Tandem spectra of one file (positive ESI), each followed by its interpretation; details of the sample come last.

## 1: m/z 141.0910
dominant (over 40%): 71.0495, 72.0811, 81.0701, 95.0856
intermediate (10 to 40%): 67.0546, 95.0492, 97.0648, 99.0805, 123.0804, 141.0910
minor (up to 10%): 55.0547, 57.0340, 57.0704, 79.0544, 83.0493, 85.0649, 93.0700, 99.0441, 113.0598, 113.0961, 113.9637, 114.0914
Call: The ion is C8H13O2+. Estimated probability 1.00. tR 1.1 min.
Peak formulas, by exact mass: 141.0910 C8H13O2+ precursor | 123.0804 C8H11O+ loss of H2O | 113.0961 C7H13O+ loss of CO | 113.0598 C6H9O2+ loss of C2H4 | 99.0805 C6H11O+ loss of C2H2O | 99.0441 C5H7O2+ loss of C3H6 | 97.0648 C6H9O+ loss of C2H4O | 95.0856 C7H11+ loss of CH2O2 | 95.0492 C6H7O+ loss of C2H6O | 93.0700 C7H9+ loss of CH4O2 | 85.0649 C5H9O+ loss of C3H4O | 83.0493 C5H7O+ loss of C3H6O | 81.0701 C6H9+ loss of C2H4O2 | 79.0544 C6H7+ loss of C2H6O2 | 71.0495 C4H7O+ loss of C4H6O | 67.0546 C5H7+ loss of C3H6O2 | 57.0704 C4H9+ loss of C4H4O2 | 57.0340 C3H5O+ loss of C5H8O | 55.0547 C4H7+ loss of C4H6O2

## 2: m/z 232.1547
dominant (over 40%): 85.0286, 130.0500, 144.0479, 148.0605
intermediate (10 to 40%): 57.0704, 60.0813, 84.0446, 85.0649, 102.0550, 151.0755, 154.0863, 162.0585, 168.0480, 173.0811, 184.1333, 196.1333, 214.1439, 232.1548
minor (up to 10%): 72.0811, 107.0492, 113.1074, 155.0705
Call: [M+H]+ of CAR 4:0, C11H21NO4 (rule-based lipid annotation). The spectrum gives chain length, not branching or attachment site. tR 1.3 min.
Peak formulas, by exact mass: 232.1548 C11H22NO4+ precursor | 214.1439 C11H20NO3+ loss of H2O | 196.1333 C11H18NO2+ loss of 2 H2O | 184.1333 C10H18NO2+ loss of CH4O2 | 173.0811 C8H13O4+ loss of C3H9N | 155.0705 C8H11O3+ loss of C3H11NO | 154.0863 C8H12NO2+ loss of C3H10O2 | 151.0755 C9H11O2+ loss of C2H11NO2 | 148.0605 C5H10NO4+ loss of C6H12 | 130.0500 C5H8NO3+ | 107.0492 C7H7O+ | 102.0550 C4H8NO2+ | 85.0649 C5H9O+ | 85.0286 C4H5O2+ | 84.0446 C4H6NO+ | 72.0811 C4H10N+ | 60.0813 C3H10N+ | 57.0704 C4H9+

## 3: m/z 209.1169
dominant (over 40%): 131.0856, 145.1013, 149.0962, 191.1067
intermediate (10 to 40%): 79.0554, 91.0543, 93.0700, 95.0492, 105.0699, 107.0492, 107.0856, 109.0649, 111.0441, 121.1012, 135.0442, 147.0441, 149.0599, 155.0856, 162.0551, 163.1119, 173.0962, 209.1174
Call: The ion is C12H17O3+. Estimated probability 1.00. tR 1.8 min.
Peak formulas, by exact mass: 209.1174 C12H17O3+ precursor | 191.1067 C12H15O2+ loss of H2O | 173.0962 C12H13O+ loss of 2 H2O | 163.1119 C11H15O+ loss of CH2O2 | 155.0856 C12H11+ loss of 3 H2O | 149.0962 C10H13O+ loss of C2H4O2 | 149.0599 C9H9O2+ loss of C3H8O | 147.0441 C9H7O2+ loss of C3H10O | 145.1013 C11H13+ loss of CH2O2 + H2O | 135.0442 C8H7O2+ loss of C4H10O | 131.0856 C10H11+ loss of C2H6O3 | 121.1012 C9H13+ loss of C3H4O3 | 111.0441 C6H7O2+ loss of C6H10O | 109.0649 C7H9O+ | 107.0856 C8H11+ | 107.0492 C7H7O+ | 105.0699 C8H9+ | 95.0492 C6H7O+ | 93.0700 C7H9+ | 91.0543 C7H7+

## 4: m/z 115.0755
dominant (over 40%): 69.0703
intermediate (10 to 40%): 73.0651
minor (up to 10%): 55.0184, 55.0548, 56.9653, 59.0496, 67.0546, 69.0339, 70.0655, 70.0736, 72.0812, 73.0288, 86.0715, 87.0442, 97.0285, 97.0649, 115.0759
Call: The ion is C6H11O2+. Likely class: Lactones. Estimated probability 1.00. tR 1.3 min.
Peak formulas, by exact mass: 115.0759 C6H11O2+ precursor | 97.0649 C6H9O+ loss of H2O | 73.0651 C4H9O+ loss of C2H2O | 69.0703 C5H9+ loss of CH2O2

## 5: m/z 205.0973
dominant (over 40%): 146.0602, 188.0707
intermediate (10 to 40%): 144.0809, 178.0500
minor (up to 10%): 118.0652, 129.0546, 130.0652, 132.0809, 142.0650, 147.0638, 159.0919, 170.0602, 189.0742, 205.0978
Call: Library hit: Tryptophan; C11H12N2O2; [M+H]+; NC(Cc1c[nH]c2ccccc12)C(=O)O. Alternative with the same formula: O=C(O)CNCc1c[nH]c2ccccc12. tR 1.2 min.
Peak formulas, by exact mass: 205.0978 C11H13N2O2+ precursor | 188.0707 C11H10NO2+ loss of NH3 | 170.0602 C11H8NO+ loss of H2O + NH3 | 159.0919 C10H11N2+ loss of CH2O2 | 146.0602 C9H8NO+ loss of C2H5NO | 144.0809 C10H10N+ loss of CH3NO2 | 142.0650 C10H8N+ loss of CH5NO2 | 132.0809 C9H10N+ loss of C2H3NO2 | 130.0652 C9H8N+ loss of C2H5NO2 | 118.0652 C8H8N+ loss of C3H5NO2

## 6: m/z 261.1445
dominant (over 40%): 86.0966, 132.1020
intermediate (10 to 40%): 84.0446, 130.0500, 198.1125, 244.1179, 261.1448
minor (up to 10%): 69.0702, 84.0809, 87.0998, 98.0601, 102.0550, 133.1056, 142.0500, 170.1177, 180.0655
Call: [M+H]+ of gamma-Glutamylleucine (C11H20N2O5); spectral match. C(=O)(O)C(N)CCC(O)=NC(CC(C)C)C(=O)O No standard was run, so an isomer is possible. tR 1.2 min.
Peak formulas, by exact mass: 261.1448 C11H21N2O5+ precursor | 244.1179 C11H18NO5+ loss of NH3 | 198.1125 C10H16NO3+ loss of CH5NO2 | 170.1177 C9H16NO2+ loss of C2H5NO3 | 142.0500 C6H8NO3+ | 132.1020 C6H14NO2+ | 130.0500 C5H8NO3+ | 102.0550 C4H8NO2+ | 86.0966 C5H12N+ | 84.0446 C4H6NO+

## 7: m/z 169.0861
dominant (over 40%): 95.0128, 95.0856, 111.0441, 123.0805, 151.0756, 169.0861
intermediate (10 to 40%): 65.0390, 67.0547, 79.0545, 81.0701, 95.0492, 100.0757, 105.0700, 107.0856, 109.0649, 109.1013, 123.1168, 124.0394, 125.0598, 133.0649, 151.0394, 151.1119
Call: Ion C9H13O3+, likely [M+H]+ of C9H12O3; structure open. Estimated probability 0.91. tR 1.8 min.
Peak formulas, by exact mass: 169.0861 C9H13O3+ precursor | 151.0756 C9H11O2+ loss of H2O | 133.0649 C9H9O+ loss of 2 H2O | 125.0598 C7H9O2+ loss of C2H4O | 123.0805 C8H11O+ loss of CH2O2 | 111.0441 C6H7O2+ loss of C3H6O | 109.0649 C7H9O+ loss of C2H4O2 | 107.0856 C8H11+ loss of CH2O3 | 105.0700 C8H9+ loss of CH2O2 + H2O | 95.0856 C7H11+ loss of C2H2O3 | 95.0492 C6H7O+ loss of C3H6O2 | 95.0128 C5H3O2+ loss of C4H10O | 81.0701 C6H9+ loss of C3H4O3 | 79.0545 C6H7+ loss of C3H6O3 | 67.0547 C5H7+ | 65.0390 C5H5+

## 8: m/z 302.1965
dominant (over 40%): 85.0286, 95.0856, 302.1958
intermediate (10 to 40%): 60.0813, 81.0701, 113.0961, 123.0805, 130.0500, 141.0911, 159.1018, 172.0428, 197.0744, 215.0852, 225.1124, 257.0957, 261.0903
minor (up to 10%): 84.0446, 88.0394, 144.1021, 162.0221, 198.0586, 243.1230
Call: acylcarnitine; CAR 8:1;O; C15H27NO5; [M+H]+. tR 1.8 min.
Peak formulas, by exact mass: 302.1958 C15H28NO5+ precursor | 243.1230 C12H19O5+ loss of C3H9N | 225.1124 C12H17O4+ loss of C3H11NO | 159.1018 C8H15O3+ | 144.1021 C7H14NO2+ | 141.0911 C8H13O2+ | 130.0500 C5H8NO3+ | 123.0805 C8H11O+ | 113.0961 C7H13O+ | 95.0856 C7H11+ | 88.0394 C3H6NO2+ | 85.0286 C4H5O2+ | 84.0446 C4H6NO+ | 81.0701 C6H9+ | 60.0813 C3H10N+

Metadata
Organism or sample type: Homo sapiens
Acquired on: Q Exactive
Study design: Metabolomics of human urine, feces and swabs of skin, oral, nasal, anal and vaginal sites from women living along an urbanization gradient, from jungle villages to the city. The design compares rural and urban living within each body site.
Sample metadata: method: C18 positive ESI, Q Exactive; clinical group: healthy; extract: methanol; material: urine
Data set: Amerindians UrbanizationGradient
